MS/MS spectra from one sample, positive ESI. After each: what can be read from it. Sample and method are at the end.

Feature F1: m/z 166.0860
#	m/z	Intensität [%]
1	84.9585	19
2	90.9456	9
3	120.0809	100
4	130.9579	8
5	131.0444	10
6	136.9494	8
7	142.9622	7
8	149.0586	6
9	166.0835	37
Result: Ion C9H12NO2+, likely [M+H]+ of C9H11NO2; structure open. Observed at 0.7 min.
Structure candidates, most likely first: Phenylalanine, NC(Cc1ccccc1)C(=O)O as [M+H]+, p=0.29; Cinnamic acid, O=C(O)C=Cc1ccccc1 as [M+NH4]+, p=0.08; none of these, p=0.63
Peak formulas, by exact mass: 149.0586 = C9H9O2+ (loss of NH3); 120.0809 = C8H10N+ (loss of CH2O2)

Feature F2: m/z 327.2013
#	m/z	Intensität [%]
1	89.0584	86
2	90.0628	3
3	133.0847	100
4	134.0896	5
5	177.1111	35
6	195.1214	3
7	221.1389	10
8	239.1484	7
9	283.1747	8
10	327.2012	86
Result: Best structure, with high confidence: heptaethylene glycol, OCCOCCOCCOCCOCCOCCOCCO (C14H30O8, [M+H]+). Observed at 2.3 min.
Structure candidates for C14H30O8 [M+H]+, most likely first: heptaethylene glycol, OCCOCCOCCOCCOCCOCCOCCO, p=0.96; none of these, p=0.04
Peak formulas, by exact mass: 327.2012 = C14H31O8+ (precursor); 283.1747 = C12H27O7+ (loss of C2H4O); 239.1484 = C10H23O6+ (loss of C4H8O2); 221.1389 = C10H21O5+ (loss of C4H10O3); 133.0847 = C6H13O3+ (loss of C8H18O5)

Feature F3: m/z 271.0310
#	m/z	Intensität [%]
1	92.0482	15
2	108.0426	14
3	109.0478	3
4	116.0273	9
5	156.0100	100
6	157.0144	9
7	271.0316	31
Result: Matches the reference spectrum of sulfamethizole. Formula C9H10N4O2S2, ion [M+H]+, structure Cc1nnc(NS(=O)(=O)c2ccc(N)cc2)s1. Isomers are not excluded. Observed at 2.5 min.
Peak formulas, by exact mass: 271.0316 = C9H11N4O2S2+ (precursor); 116.0273 = C3H6N3S+ (loss of C6H5NO2S); 108.0426 = C4H4N4+•

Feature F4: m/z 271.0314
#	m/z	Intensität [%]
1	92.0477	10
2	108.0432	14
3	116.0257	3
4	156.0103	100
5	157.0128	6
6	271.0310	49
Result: C9H10N4O2S2, seen as [M+H]+. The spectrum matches sulfamethizole, Cc1nnc(NS(=O)(=O)c2ccc(N)cc2)s1 (MSI level 2). Isomers are not excluded. Observed at 2.5 min.
Peak formulas, by exact mass: 271.0310 = C9H11N4O2S2+ (precursor); 156.0103 = C6H6NO2S+ (loss of C3H5N3S); 108.0432 = C6H6NO+ (loss of C3H5N3OS2)

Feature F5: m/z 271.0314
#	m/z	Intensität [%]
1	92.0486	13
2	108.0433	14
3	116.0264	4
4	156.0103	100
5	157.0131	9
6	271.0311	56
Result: C9H10N4O2S2, seen as [M+H]+. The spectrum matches sulfamethizole, Cc1nnc(NS(=O)(=O)c2ccc(N)cc2)s1 (MSI level 2). Observed at 2.5 min.
Peak formulas, by exact mass: 271.0311 = C9H11N4O2S2+ (precursor); 156.0103 = C6H6NO2S+ (loss of C3H5N3S); 116.0264 = C3H6N3S+ (loss of C6H5NO2S); 108.0433 = C6H6NO+ (loss of C3H5N3OS2); 92.0486 = C6H6N+ (loss of C3H5N3O2S2)

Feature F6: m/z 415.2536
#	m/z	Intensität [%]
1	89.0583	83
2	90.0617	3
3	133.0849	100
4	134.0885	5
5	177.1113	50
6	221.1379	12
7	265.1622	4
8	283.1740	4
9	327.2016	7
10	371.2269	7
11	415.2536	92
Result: Nonaethylene glycol, C18H38O10, [M+H]+, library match (level 2). SMILES OCCOCCOCCOCCOCCOCCOCCOCCOCCO Stereochemistry is not determined. Observed at 2.6 min.
Peak formulas, by exact mass: 415.2536 = C18H39O10+ (precursor); 371.2269 = C16H35O9+ (loss of C2H4O); 327.2016 = C14H31O8+ (loss of C4H8O2); 283.1740 = C12H27O7+ (loss of C6H12O3); 221.1379 = C10H21O5+ (loss of C8H18O5); 133.0849 = C6H13O3+

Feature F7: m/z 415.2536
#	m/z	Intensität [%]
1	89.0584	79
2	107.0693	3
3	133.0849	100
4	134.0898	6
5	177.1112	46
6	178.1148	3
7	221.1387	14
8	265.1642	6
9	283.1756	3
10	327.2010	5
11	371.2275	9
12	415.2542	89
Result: Putatively Nonaethylene glycol (C18H38O10, [M+H]+): OCCOCCOCCOCCOCCOCCOCCOCCOCCO A positional isomer or stereoisomer could give the same spectrum. Observed at 2.6 min.
Peak formulas, by exact mass: 415.2542 = C18H39O10+ (precursor); 371.2275 = C16H35O9+ (loss of C2H4O); 327.2010 = C14H31O8+ (loss of C4H8O2); 283.1756 = C12H27O7+ (loss of C6H12O3); 265.1642 = C12H25O6+ (loss of C6H14O4); 221.1387 = C10H21O5+ (loss of C8H18O5); 133.0849 = C6H13O3+; 107.0693 = C4H11O3+

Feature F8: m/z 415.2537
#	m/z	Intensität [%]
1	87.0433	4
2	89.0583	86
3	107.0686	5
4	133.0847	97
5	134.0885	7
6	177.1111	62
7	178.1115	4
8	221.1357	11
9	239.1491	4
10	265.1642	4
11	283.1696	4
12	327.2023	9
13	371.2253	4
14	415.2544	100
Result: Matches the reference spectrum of Nonaethylene glycol. Formula C18H38O10, ion [M+H]+, structure C(COCCOCCO)OCCOCCOCCOCCOCCOCCO. Observed at 2.6 min.
Peak formulas, by exact mass: 415.2544 = C18H39O10+ (precursor); 371.2253 = C16H35O9+ (loss of C2H4O); 327.2023 = C14H31O8+ (loss of C4H8O2); 265.1642 = C12H25O6+ (loss of C6H14O4); 239.1491 = C10H23O6+ (loss of C8H16O4); 133.0847 = C6H13O3+; 87.0433 = C4H7O2+

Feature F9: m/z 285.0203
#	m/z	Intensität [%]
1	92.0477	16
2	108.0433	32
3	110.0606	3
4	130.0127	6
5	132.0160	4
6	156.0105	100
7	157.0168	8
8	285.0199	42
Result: [M+H]+, C10H9ClN4O2S, Nc1ccc(S(=O)(=O)Nc2ccc(Cl)nn2)cc1, Sulfachloropyridazine [level 2] Ambiguous: Sulfaclozine (Nc1ccc(S(=O)(=O)Nc2cncc(Cl)n2)cc1) fits too. Observed at 2.8 min.
Peak formulas, by exact mass: 285.0199 = C10H10ClN4O2S+ (precursor); 156.0105 = C6H6NO2S+ (loss of C4H4ClN3); 110.0606 = C6H8NO+ (loss of C4H2ClN3OS); 108.0433 = C6H6NO+ (loss of C4H4ClN3OS)

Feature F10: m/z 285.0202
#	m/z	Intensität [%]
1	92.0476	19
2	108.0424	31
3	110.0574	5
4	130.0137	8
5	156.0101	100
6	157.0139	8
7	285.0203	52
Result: [M+H]+ of Sulfachloropyridazine (C10H9ClN4O2S); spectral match. Nc1ccc(S(=O)(=O)Nc2ccc(Cl)nn2)cc1 Could also be Sulfaclozine (Nc1ccc(S(=O)(=O)Nc2cncc(Cl)n2)cc1). Observed at 2.8 min.
Peak formulas, by exact mass: 285.0203 = C10H10ClN4O2S+ (precursor); 108.0424 = C4H4N4+•

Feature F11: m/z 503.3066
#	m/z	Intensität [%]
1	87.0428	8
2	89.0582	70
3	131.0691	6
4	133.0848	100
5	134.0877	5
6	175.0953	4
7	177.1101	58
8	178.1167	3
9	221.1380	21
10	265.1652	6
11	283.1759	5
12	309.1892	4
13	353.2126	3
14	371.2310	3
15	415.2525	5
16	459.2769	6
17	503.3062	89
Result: Putatively undecaethylene glycol (C22H46O12, [M+H]+): OCCOCCOCCOCCOCCOCCOCCOCCOCCOCCOCCO. Observed at 2.8 min.
Peak formulas, by exact mass: 503.3062 = C22H47O12+ (precursor); 283.1759 = C12H27O7+; 265.1652 = C12H25O6+; 221.1380 = C10H21O5+; 175.0953 = C8H15O4+; 133.0848 = C6H13O3+; 131.0691 = C6H11O3+; 87.0428 = C4H7O2+

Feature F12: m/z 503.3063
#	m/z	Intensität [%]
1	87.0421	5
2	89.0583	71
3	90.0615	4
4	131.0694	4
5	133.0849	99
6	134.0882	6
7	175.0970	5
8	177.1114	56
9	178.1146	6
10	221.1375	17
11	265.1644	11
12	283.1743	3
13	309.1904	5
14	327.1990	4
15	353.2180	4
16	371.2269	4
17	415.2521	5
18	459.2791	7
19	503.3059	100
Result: undecaethylene glycol, C22H46O12, [M+H]+, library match (level 2). SMILES OCCOCCOCCOCCOCCOCCOCCOCCOCCOCCOCCO. Observed at 2.8 min.
Peak formulas, by exact mass: 503.3059 = C22H47O12+ (precursor); 327.1990 = C14H31O8+ (loss of C8H16O4); 283.1743 = C12H27O7+; 265.1644 = C12H25O6+; 221.1375 = C10H21O5+; 175.0970 = C8H15O4+; 133.0849 = C6H13O3+; 131.0694 = C6H11O3+

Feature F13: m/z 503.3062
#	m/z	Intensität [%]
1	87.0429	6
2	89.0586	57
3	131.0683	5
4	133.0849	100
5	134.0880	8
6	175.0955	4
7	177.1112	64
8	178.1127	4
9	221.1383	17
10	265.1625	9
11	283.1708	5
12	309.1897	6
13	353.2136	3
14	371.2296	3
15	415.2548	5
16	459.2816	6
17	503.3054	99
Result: Level 2: undecaethylene glycol | C22H46O12 | [M+H]+ | O(CCOCCOCCOCCOCCO)CCOCCOCCOCCOCCOCCO A positional isomer or stereoisomer could give the same spectrum. Observed at 2.8 min.
Peak formulas, by exact mass: 503.3054 = C22H47O12+ (precursor); 459.2816 = C20H43O11+ (loss of C2H4O); 265.1625 = C12H25O6+; 221.1383 = C10H21O5+; 175.0955 = C8H15O4+; 133.0849 = C6H13O3+; 89.0586 = C4H9O2+; 87.0429 = C4H7O2+

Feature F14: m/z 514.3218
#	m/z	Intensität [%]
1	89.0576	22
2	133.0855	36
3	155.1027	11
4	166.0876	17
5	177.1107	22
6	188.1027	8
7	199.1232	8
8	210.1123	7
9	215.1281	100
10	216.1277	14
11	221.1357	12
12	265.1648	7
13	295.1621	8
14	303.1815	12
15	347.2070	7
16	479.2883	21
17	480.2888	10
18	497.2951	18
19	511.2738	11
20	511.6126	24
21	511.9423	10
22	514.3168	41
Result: Ion C23H48NO11+, likely [M+NH4]+ of C23H44O11; structure open. Observed at 3.8 min.
Structure candidates for C23H44O11 [M+NH4]+, most likely first: O=C(O)CCCCCCCC(=O)OCCOCCOCCOCCOCCOCCOCCO (in silico), p=0.20; none of these, p=0.80
Peak formulas, by exact mass: 514.3168 = C23H48NO11+ (precursor); 497.2951 = C23H45O11+ (loss of NH3); 265.1648 = C12H25O6+; 215.1281 = C11H19O4+; 210.1123 = C11H16NO3+; 133.0855 = C6H13O3+

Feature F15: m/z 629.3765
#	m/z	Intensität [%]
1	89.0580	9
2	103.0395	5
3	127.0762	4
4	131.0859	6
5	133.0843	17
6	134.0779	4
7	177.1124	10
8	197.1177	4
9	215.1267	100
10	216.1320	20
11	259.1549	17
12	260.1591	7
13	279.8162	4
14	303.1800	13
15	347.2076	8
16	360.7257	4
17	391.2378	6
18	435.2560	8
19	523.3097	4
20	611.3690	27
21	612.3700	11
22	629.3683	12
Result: Ion C29H57O14+, likely [M+H]+ of C29H56O14; structure open. Observed at 3.9 min.
Structure candidates for C29H56O14 [M+H]+, most likely first: O=C(O)CCCCCCCC(=O)OCCOCCOCCOCCOCCOCCOCCOCCOCCOCCO (in silico), p=0.20; none of these, p=0.80
Peak formulas, by exact mass: 629.3683 = C29H57O14+ (precursor); 435.2560 = C21H39O9+ (loss of C8H18O5); 347.2076 = C17H31O7+; 303.1800 = C15H27O6+; 259.1549 = C13H23O5+; 215.1267 = C11H19O4+; 131.0859 = C10H11+; 103.0395 = C4H7O3+

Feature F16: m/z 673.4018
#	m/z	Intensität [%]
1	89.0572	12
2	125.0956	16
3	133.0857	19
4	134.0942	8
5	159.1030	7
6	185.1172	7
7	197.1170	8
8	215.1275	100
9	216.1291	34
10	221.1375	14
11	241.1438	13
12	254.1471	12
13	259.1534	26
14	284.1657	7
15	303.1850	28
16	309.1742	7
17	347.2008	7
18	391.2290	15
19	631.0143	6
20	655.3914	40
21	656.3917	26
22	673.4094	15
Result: Ion C31H61O15+, likely [M+H]+ of C31H60O15; structure open. Observed at 4.0 min.
Structure candidates for C31H60O15 [M+H]+, most likely first: O=C(O)CCCCCCCC(=O)OCCOCCOCCOCCOCCOCCOCCOCCOCCOCCOCCO (in silico), p=0.22; none of these, p=0.78
Peak formulas, by exact mass: 655.3914 = C31H59O14+ (loss of H2O); 347.2008 = C24H27O2+; 259.1534 = C13H23O5+; 241.1438 = C13H21O4+; 221.1375 = C10H21O5+; 215.1275 = C11H19O4+; 197.1170 = C11H17O3+; 185.1172 = C10H17O3+; 133.0857 = C6H13O3+; 125.0956 = C8H13O+

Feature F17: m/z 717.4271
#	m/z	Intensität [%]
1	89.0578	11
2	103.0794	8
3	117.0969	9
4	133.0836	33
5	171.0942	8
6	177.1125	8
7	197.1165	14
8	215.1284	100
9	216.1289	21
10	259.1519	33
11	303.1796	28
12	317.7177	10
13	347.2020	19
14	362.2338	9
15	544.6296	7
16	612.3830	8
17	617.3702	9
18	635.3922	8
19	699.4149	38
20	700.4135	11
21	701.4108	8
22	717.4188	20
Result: Ion C33H65O16+, likely [M+H]+ of C33H64O16; structure open. Observed at 4.0 min.
Structure candidates for C33H64O16 [M+H]+, most likely first: O=C(O)CCCCCCCC(=O)OCCOCCOCCOCCOCCOCCOCCOCCOCCOCCOCCOCCO (in silico), p=0.21; none of these, p=0.79
Peak formulas, by exact mass: 717.4188 = C33H65O16+ (precursor); 699.4149 = C33H63O15+ (loss of H2O); 617.3702 = C28H57O14+ (loss of C5H8O2); 347.2020 = C24H27O2+; 303.1796 = C15H27O6+; 259.1519 = C13H23O5+; 215.1284 = C11H19O4+; 197.1165 = C11H17O3+

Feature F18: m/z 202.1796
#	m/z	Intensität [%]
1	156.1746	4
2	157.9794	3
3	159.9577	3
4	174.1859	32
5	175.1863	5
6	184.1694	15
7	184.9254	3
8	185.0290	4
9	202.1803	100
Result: Ion C11H24NO2+, likely [M+H]+ of C11H23NO2; structure open. Observed at 4.3 min.
Structure candidates for C11H23NO2 [M+H]+, most likely first: CCCCCCCCN(C=O)CCO (in silico), p=0.18; none of these, p=0.82
Peak formulas, by exact mass: 202.1803 = C11H24NO2+ (precursor); 184.1694 = C11H22NO+ (loss of H2O); 174.1859 = C10H24NO+ (loss of CO); 156.1746 = C10H22N+ (loss of CH2O2)

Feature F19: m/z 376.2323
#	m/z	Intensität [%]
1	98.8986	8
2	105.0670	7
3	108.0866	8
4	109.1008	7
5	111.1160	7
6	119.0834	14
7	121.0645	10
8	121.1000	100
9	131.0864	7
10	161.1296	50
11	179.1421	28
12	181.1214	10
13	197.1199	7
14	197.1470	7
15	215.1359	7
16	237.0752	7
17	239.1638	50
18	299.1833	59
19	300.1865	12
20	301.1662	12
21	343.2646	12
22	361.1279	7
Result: Ion C18H34NO7+, likely [M+NH4]+ of C18H30O7; structure open. Observed at 4.6 min.
Peak formulas, by exact mass: 299.1833 = C16H27O5+ (loss of C2H7NO2); 239.1638 = C14H23O3+ (loss of C4H11NO4); 181.1214 = C11H17O2+ (loss of C7H17NO5); 179.1421 = C12H19O+ (loss of C6H15NO6); 121.1000 = C9H13+; 121.0645 = C8H9O+; 111.1160 = C8H15+; 109.1008 = C8H13+

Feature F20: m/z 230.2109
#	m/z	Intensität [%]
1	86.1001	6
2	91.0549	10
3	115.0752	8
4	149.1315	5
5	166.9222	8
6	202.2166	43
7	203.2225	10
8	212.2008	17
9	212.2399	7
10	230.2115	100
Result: Ion C13H28NO2+, likely [M+H]+ of C13H27NO2; structure open. Observed at 5.2 min.
Structure candidates for C13H27NO2 [M+H]+, most likely first: CCCCCCCNCCCCCC(=O)O, p=0.13; none of these, p=0.87
Peak formulas, by exact mass: 230.2115 = C13H28NO2+ (precursor); 212.2008 = C13H26NO+ (loss of H2O); 202.2166 = C12H28NO+ (loss of CO); 149.1315 = C11H17+ (loss of C2H11NO2); 115.0752 = C6H11O2+ (loss of C7H17N); 91.0549 = C7H7+ (loss of C6H21NO2)

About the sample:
Species: Homo sapiens
MS platform: maXis
Study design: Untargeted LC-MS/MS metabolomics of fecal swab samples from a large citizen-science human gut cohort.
Clinical group: healthy
Material: feces
Extract: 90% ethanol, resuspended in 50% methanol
Dataset: AmericanGut3K dataset
MassIVE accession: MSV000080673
